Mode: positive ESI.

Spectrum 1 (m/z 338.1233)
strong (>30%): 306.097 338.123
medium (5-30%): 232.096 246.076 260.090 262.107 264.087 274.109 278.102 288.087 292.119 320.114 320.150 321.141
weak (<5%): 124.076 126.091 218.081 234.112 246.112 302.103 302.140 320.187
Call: Ion formula C16H20NO7+; adduct and structure open. Estimated probability 1.00. RT 3.4 min.

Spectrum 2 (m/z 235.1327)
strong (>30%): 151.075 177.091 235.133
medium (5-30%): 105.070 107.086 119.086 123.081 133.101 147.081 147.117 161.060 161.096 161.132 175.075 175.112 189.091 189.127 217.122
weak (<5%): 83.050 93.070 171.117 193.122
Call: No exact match. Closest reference: Alloalantolactone, C=C1C(=O)OC2CC3(C)CCCC(C)=C3CC12 ([M+H]+ 233.1536), shifted by +1.9793 (+O -CH2). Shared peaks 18, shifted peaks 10. Likely C14H18O3, observed as [M+H]+. The formula is firmer than the structure. RT 7.2 min.

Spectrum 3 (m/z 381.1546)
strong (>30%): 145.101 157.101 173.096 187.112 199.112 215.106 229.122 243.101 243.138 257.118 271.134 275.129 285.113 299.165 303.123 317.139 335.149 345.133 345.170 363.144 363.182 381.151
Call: Unassigned. RT 5.9 min.

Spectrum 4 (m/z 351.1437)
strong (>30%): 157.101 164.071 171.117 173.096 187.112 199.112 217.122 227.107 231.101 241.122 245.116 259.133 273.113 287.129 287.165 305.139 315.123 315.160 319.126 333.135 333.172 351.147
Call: No confident match or formula. RT 5.4 min.

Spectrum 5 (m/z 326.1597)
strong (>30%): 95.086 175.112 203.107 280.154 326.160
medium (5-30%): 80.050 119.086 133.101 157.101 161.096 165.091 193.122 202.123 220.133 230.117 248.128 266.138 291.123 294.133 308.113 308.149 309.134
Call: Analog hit: 3-Pyrrolidineacetic acid, 2-carboxy-4-[(1Z,3E,5R)-5-carboxy-1-methyl-1,3-hexadien-1-yl]-, (2S,3S,4S)- | CC(=CC=CC(C)C(=O)O)C1CNC(C(=O)O)C1CC(=O)O | [M+H]+ | delta +14.0157 | +CH2. (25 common, 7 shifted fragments) So [M+H]+ of C16H23NO6. Treat the relationship as a lead only. RT 4.3 min.

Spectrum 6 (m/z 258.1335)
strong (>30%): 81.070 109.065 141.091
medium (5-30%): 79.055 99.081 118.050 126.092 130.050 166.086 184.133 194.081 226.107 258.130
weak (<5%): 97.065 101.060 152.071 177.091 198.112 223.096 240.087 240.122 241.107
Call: Ion formula C12H20NO5+; adduct and structure open. Estimated probability 1.00. RT 3.1 min.

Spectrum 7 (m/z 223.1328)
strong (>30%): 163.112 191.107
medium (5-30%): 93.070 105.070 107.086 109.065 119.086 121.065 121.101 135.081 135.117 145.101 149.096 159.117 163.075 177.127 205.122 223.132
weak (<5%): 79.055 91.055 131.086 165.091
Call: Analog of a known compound (CCC1CC2C(=O)CCC2C(C(=O)N=C(C(=O)O)C(C)CC)C1); mass difference -99.0684, -C5H9NO. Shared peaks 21, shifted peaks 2. Ion C13H19O3+, neutral C13H18O3. The formula is firmer than the structure. RT 8.5 min.

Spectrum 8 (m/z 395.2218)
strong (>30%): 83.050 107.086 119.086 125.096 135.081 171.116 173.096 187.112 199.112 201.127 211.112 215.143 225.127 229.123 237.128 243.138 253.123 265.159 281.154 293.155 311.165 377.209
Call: Ion formula probably C25H31O4+. Estimated probability 0.57. RT 8.8 min.

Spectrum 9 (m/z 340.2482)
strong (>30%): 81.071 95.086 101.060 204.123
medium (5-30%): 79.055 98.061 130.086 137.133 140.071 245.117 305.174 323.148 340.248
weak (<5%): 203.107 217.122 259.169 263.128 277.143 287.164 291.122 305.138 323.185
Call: Likely formula C19H33NO4 ([M+H]+, ion C19H34NO4+). Estimated probability 0.95. RT 7.7 min.

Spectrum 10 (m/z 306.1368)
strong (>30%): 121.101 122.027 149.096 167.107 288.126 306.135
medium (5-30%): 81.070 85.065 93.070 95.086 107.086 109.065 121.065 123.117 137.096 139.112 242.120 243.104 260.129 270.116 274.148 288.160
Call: Fragments: 288.126 C13H22NO4S+, 149.096 C10H13O+, 121.101 C9H13+. Ion formula probably C13H24NO5S+. Estimated probability 0.82. RT 3.3 min.

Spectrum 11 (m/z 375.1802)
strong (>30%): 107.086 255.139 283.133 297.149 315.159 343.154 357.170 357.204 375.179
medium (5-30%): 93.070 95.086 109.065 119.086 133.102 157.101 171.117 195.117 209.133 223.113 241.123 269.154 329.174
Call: Unknown. RT 8.8 min.

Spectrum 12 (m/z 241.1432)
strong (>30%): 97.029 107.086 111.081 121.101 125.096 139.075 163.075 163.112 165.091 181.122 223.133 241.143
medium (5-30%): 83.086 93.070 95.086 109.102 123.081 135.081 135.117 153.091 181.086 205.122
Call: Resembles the [M+H]+ spectrum of 2-((1S)-1-Hydroxypentyl)-4-methoxy-2,3-dihydropyran-6-one (CCCCC(O)C1CC(OC)=CC(=O)O1, m/z 215.1278); the precursor differs by +C2H2. (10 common, 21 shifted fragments) Ion C13H21O4+, neutral C13H20O4. The link is tentative. RT 5.0 min.

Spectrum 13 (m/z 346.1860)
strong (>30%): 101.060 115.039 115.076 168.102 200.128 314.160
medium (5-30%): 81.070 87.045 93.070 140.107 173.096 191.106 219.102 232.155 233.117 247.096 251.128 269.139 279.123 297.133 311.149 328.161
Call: Ion formula C16H28NO7+; adduct and structure open. Estimated probability 0.94. RT 6.8 min.

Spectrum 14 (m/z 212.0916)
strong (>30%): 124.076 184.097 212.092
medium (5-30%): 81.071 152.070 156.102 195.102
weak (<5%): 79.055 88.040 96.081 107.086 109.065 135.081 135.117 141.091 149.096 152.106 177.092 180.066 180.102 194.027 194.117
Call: Fragments: 184.097 C9H14NO3+, 156.102 C8H14NO2+, 152.070 C8H10NO2+, 141.091 C8H13O2+, 124.076 C7H10NO+, 81.071 C6H9+. Ion formula C10H14NO4+; adduct and structure open. Estimated probability 0.99. RT 4.8 min.

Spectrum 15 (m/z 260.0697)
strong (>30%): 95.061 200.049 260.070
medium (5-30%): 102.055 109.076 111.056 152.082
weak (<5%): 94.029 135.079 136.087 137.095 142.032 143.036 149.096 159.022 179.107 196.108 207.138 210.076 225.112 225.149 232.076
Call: Fragment formulas: 200.049 C7H10N3O2S+, 152.082 C7H10N3O+, 111.056 C5H7N2O+, 109.076 C6H9N2+, 102.055 C4H8NO2+, 95.061 C5H7N2+. Likely formula C9H13N3O4S ([M+H]+, ion C9H14N3O4S+). Class: Carboxylic acids and derivatives. Estimated probability 0.94. RT 3.4 min.

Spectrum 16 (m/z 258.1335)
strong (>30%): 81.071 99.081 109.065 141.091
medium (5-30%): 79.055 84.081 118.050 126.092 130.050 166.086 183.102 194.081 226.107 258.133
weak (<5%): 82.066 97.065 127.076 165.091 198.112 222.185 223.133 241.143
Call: Ion formula C12H20NO5+; adduct and structure open. Estimated probability 1.00. RT 5.4 min.

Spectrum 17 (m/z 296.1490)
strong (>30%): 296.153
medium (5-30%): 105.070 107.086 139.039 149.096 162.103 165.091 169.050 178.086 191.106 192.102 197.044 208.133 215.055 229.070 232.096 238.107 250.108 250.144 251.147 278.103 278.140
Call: No annotation. RT 3.2 min.

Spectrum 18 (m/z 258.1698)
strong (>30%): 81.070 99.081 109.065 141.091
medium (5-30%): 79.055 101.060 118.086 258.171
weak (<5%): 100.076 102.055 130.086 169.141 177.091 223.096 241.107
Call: Ion formula C13H24NO4+; adduct and structure open. Estimated probability 0.99. RT 3.9 min.

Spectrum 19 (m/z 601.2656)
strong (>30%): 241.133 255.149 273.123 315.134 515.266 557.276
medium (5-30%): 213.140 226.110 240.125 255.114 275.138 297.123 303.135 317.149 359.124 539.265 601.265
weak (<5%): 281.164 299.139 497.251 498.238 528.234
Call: Likely formula C33H36N4O7 ([M+H]+, ion C33H37N4O7+). Class: Tetrapyrroles and derivatives. Estimated probability 0.98. RT 8.2 min.

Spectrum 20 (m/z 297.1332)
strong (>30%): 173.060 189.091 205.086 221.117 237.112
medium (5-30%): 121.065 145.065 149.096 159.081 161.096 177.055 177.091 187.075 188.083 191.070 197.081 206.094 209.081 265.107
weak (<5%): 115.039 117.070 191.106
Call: Likely formula C15H20O6 ([M+H]+, ion C15H21O6+). Estimated probability 0.90. RT 8.7 min.

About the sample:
Source given for the study: environmental samples
Mass spectrometer: Q Exactive
Preparation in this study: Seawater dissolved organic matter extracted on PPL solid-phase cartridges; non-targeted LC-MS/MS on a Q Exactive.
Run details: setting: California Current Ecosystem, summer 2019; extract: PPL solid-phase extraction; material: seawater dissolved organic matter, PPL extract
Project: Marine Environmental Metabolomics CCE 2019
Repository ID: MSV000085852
